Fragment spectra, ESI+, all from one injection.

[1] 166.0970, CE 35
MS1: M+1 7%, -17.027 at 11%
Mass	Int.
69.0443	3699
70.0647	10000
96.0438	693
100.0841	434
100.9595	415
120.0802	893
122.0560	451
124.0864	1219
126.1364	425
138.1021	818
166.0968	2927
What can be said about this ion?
The ion is C8H12N3O+. Retention 3.8 min.
Fragment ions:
69.0443: C3H5N2+ (C5H7NO lost)
70.0647: C4H8N+ (C4H4N2O lost)
96.0438: C5H6NO+ (C3H6N2 lost)
124.0864: C6H10N3+ (C2H2O lost)
138.1021: C7H12N3+ (CO lost)
166.0968: C8H12N3O+ (precursor)

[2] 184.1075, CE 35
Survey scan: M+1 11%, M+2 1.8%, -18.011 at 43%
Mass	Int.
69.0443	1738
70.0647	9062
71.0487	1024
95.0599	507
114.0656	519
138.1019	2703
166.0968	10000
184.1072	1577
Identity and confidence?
The ion is C8H14N3O2+. Retention 3.9 min.
Fragment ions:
69.0443: C3H5N2+
70.0647: C4H8N+
71.0487: C4H7O+
95.0599: C5H7N2+ (C3H7NO2 lost)
114.0656: C4H8N3O+ (C4H6O lost)
138.1019: C7H12N3+ (CH2O2 lost)
166.0968: C8H12N3O+ (H2O lost)
184.1072: C8H14N3O2+ (precursor)

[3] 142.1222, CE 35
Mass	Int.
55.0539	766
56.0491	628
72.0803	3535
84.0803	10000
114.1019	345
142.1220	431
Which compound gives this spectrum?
The ion is C8H16NO+. May be an in-source fragment. Retention 3.9 min.
Fragment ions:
55.0539: C4H7+ (C4H9NO lost)
56.0491: C3H6N+ (C5H10O lost)
72.0803: C4H10N+ (C4H6O lost)
84.0803: C5H10N+ (C3H6O lost)
142.1220: C8H16NO+ (precursor)

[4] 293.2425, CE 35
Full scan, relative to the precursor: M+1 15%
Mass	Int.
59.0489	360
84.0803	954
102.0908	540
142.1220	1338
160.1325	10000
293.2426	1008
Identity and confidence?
Neutral formula C14H32N2O4 ([M+H]+); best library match Edetol, SMILES C(C(C)O)N(CCN(CC(C)O)CC(C)O)CC(C)O. (Organic nitrogen compounds > Organonitrogen compounds). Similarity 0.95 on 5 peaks. Retention 3.9 min.
Fragment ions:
59.0489: C3H7O+
84.0803: C5H10N+
102.0908: C5H12NO+
142.1220: C8H16NO+
160.1325: C8H18NO2+ from *CCN(CC(C)O)CC(C)O
293.2426: C14H33N2O4+ (precursor)

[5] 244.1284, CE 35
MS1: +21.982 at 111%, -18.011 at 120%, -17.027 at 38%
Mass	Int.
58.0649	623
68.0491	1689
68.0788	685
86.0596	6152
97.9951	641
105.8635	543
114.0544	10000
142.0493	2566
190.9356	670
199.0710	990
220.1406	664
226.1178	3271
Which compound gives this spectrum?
The ion is C10H18N3O4+. Likely class: Carboxylic acids and derivatives. Retention 3.9 min.
Fragment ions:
58.0649: C3H8N+
68.0491: C4H6N+
86.0596: C4H8NO+
114.0544: C5H8NO2+
142.0493: C6H8NO3+
199.0710: C8H11N2O4+ (C2H7N lost)
226.1178: C10H16N3O3+ (H2O lost)

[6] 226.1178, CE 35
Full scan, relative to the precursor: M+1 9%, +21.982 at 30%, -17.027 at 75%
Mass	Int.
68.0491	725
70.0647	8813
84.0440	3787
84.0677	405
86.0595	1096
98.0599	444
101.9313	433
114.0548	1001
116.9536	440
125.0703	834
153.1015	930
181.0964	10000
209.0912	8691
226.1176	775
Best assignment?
The ion is C10H16N3O3+. Likely class: Carboxylic acids and derivatives. Retention 3.9 min.
Fragment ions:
68.0491: C4H6N+
70.0647: C4H8N+
84.0440: C4H6NO+
86.0595: C4H8NO+
98.0599: C5H8NO+
114.0548: C5H8NO2+
125.0703: C6H9N2O+
153.1015: C8H13N2O+ (C2H3NO2 lost)
181.0964: C9H13N2O2+ (CH3NO lost)
209.0912: C10H13N2O3+ (NH3 lost)
226.1176: C10H16N3O3+ (precursor)

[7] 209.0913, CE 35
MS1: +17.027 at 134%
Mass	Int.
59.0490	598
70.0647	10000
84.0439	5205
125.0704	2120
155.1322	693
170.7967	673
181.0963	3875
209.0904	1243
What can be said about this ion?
The ion is C10H13N2O3+. Likely class: Carboxylic acids and derivatives. Retention 3.9 min.
Fragment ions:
59.0490: C3H7O+
70.0647: C4H8N+
84.0439: C4H6NO+
125.0704: C6H9N2O+ (C4H4O2 lost)
181.0963: C9H13N2O2+ (CO lost)
209.0904: C10H13N2O3+ (precursor)

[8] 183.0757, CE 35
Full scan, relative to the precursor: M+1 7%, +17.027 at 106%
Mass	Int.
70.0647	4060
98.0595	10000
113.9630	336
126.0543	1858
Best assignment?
The ion is C8H11N2O3+. Retention 3.9 min.
Fragment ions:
70.0647: C4H8N+
98.0595: C5H8NO+ (C3H3NO2 lost)
126.0543: C6H8NO2+ (C2H3NO lost)

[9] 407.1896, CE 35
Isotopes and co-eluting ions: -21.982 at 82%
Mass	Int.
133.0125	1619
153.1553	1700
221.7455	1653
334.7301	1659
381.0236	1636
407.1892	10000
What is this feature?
Not annotated. Retention 3.9 min.

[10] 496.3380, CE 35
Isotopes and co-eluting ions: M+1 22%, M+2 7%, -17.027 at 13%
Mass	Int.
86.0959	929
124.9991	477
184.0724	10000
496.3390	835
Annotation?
The ion is C24H51NO7P+. Likely class: Glycerophospholipids. Retention 4.0 min.
Fragment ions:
86.0959: C5H12N+
124.9991: C2H6O4P+
184.0724: C5H15NO4P+
496.3390: C24H51NO7P+ (precursor)

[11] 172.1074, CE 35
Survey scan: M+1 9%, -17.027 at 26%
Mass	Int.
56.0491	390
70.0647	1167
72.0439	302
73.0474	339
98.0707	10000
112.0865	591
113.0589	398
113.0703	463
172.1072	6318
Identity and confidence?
The ion is C7H14N3O2+. Retention 4.0 min.
Fragment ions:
70.0647: C4H8N+
98.0707: C4H8N3+ (C3H6O2 lost)
112.0865: C5H10N3+ (C2H4O2 lost)
113.0703: C5H9N2O+ (C2H5NO lost)
172.1072: C7H14N3O2+ (precursor)

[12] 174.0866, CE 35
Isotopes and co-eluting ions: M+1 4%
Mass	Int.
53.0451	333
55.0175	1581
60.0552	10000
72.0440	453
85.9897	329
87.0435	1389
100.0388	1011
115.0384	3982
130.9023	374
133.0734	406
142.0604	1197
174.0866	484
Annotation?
Likely formula C6H11N3O3 ([M+H]+, ion C6H12N3O3+). Retention 4.0 min.
Fragment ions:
55.0175: C3H3O+
72.0440: C3H6NO+
87.0435: C4H7O2+ (C2H5N3O lost)
100.0388: C4H6NO2+ (C2H6N2O lost)
115.0384: C5H7O3+ (CH5N3 lost)
142.0604: C5H8N3O2+ (CH4O lost)
174.0866: C6H12N3O3+ (precursor)

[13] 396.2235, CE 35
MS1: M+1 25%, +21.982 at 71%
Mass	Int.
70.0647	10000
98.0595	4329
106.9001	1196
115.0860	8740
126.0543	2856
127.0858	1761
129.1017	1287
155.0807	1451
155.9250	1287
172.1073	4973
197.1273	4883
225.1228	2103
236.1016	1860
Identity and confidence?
Likely formula C18H29N5O5 ([M+H]+, ion C18H30N5O5+). Likely class: Polypeptides. Retention 4.0 min.
Fragment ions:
70.0647: C4H8N+
98.0595: C5H8NO+
115.0860: C5H11N2O+
126.0543: C6H8NO2+
127.0858: C6H11N2O+
129.1017: C6H13N2O+
155.0807: C7H11N2O2+
172.1073: C7H14N3O2+
197.1273: C10H17N2O2+
225.1228: C11H17N2O3+
236.1016: C11H14N3O3+

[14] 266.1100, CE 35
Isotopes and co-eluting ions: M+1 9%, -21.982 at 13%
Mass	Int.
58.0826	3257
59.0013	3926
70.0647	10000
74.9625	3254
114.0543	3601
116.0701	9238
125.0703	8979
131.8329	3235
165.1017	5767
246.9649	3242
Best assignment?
The ion is C10H17N3NaO4+. Likely class: Carboxylic acids and derivatives. Another ion of the same compound would help confirm this. Retention 4.0 min.
Fragment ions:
70.0647: C4H8N+
114.0543: C5H8NO2+
116.0701: C5H10NO2+
125.0703: C6H9N2O+
165.1017: C9H13N2O+

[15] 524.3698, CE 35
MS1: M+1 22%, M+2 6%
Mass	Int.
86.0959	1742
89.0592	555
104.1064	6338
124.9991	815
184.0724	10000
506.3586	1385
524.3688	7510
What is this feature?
Lipid: LPC 18:0 (C26H54NO7P, [M+H]+). Branching and the place of the chain on the backbone are not determined. Retention 4.0 min.
Fragment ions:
86.0959: C5H12N+
104.1064: C5H14NO+
124.9991: C2H6O4P+
184.0724: C5H15NO4P+
506.3586: C26H53NO6P+ (H2O lost)
524.3688: C26H55NO7P+ (precursor)

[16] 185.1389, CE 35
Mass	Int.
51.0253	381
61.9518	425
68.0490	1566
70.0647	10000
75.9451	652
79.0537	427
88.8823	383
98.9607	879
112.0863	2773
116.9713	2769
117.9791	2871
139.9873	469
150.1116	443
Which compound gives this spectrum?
The ion is C8H17N4O+. Retention 4.0 min.
Fragment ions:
68.0490: C4H6N+
70.0647: C4H8N+
79.0537: C6H7+
112.0863: C5H10N3+ (C3H7NO lost)

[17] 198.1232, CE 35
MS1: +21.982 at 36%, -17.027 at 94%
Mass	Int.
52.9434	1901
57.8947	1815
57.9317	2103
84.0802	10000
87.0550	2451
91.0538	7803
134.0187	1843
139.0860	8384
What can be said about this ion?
The ion is C9H16N3O2+. Retention 4.0 min.
Fragment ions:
84.0802: C5H10N+
87.0550: C3H7N2O+
91.0538: C7H7+
139.0860: C7H11N2O+ (C2H5NO lost)

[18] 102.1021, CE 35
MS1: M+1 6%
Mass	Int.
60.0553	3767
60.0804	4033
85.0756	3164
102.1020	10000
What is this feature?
The ion is C4H12N3+. Likely class: Organonitrogen compounds. Retention 4.1 min.
Fragment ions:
60.0804: C3H10N+ (CH2N2 lost)
85.0756: C4H9N2+ (NH3 lost)
102.1020: C4H12N3+ (precursor)

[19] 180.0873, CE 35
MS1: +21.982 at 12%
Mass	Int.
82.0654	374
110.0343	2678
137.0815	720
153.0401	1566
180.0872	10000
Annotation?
Likely formula C7H9N5O ([M+H]+, ion C7H10N5O+). Retention 4.1 min.
Fragment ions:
82.0654: C5H8N+ (C2H2N4O lost)
110.0343: C4H4N3O+ (C3H6N2 lost)
137.0815: C6H9N4+ (HNCO lost)
180.0872: C7H10N5O+ (precursor)
Chance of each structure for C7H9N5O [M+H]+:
22% CN(C)c1nc2nc[nH]c2c(=O)[nH]1
78% not listed

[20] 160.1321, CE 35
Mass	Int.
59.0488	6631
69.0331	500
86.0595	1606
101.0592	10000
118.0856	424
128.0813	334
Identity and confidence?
The ion is C8H18NO2+. May be an in-source fragment. Retention 4.1 min.
Fragment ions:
59.0488: C3H7O+
69.0331: C4H5O+ (C4H13NO lost)
86.0595: C4H8NO+ (C4H10O lost)
101.0592: C5H9O2+ (C3H9N lost)
118.0856: C5H12NO2+ (C3H6 lost)

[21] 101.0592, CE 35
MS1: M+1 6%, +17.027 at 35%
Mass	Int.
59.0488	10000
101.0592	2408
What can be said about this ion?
The ion is C5H9O2+. May be an in-source fragment. Retention 4.1 min.
Fragment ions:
59.0488: C3H7O+ (C2H2O lost)
101.0592: C5H9O2+ (precursor)

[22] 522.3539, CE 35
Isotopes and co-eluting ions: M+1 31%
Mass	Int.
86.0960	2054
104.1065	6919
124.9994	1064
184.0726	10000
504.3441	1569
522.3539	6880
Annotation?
lysophosphatidylcholine; LPC 18:1; C26H52NO7P; [M+H]+. Retention 4.1 min.
Fragment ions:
86.0960: C5H12N+
104.1065: C5H14NO+
124.9994: C2H6O4P+
184.0726: C5H15NO4P+
504.3441: C26H51NO6P+ (H2O lost)
522.3539: C26H53NO7P+ (precursor)

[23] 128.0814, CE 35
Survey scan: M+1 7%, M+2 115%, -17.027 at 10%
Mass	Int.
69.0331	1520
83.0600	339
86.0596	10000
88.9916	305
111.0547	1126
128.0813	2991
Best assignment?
The ion is C5H10N3O+. Retention 4.1 min.
Fragment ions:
69.0331: C4H5O+ (CH5N3 lost)
86.0596: C4H8NO+ (CH2N2 lost)
111.0547: C5H7N2O+ (NH3 lost)
128.0813: C5H10N3O+ (precursor)

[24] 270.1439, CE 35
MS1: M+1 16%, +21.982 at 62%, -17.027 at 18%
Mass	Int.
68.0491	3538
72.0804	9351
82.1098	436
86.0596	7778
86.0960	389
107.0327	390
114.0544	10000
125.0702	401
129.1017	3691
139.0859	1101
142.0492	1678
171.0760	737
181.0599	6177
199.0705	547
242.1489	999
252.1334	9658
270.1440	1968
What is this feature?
Likely formula C12H19N3O4 ([M+H]+, ion C12H20N3O4+). Likely class: Carboxylic acids and derivatives. Retention 4.1 min.
Fragment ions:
68.0491: C4H6N+
72.0804: C4H10N+
86.0596: C4H8NO+
114.0544: C5H8NO2+
125.0702: C6H9N2O+
129.1017: C6H13N2O+
139.0859: C7H11N2O+
142.0492: C6H8NO3+
171.0760: C7H11N2O3+ (C5H9NO lost)
181.0599: C8H9N2O3+ (C4H11NO lost)
199.0705: C8H11N2O4+ (C4H9N lost)
242.1489: C11H20N3O3+ (CO lost)
252.1334: C12H18N3O3+ (H2O lost)
270.1440: C12H20N3O4+ (precursor)

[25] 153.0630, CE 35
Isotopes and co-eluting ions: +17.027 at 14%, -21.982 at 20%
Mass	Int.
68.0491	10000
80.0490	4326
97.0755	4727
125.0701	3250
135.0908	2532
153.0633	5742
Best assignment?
The ion is C5H10N2NaO2+. Another ion of the same compound would help confirm this. Retention 4.1 min.
Fragment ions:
68.0491: C4H6N+ (CH4NNaO2 lost)
80.0490: C5H6N+ (H4NNaO2 lost)
153.0633: C5H10N2NaO2+ (precursor)

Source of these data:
Organism: Homo sapiens
MS platform: Obitrap ID-X Tribrid
Sample: decomposition stage: Fresh; method: HILIC, positive ESI, metabolomics; material: tibial bone; clinical group: deceased body donor; time: 2-10 days (fresh, pre-placement)
Data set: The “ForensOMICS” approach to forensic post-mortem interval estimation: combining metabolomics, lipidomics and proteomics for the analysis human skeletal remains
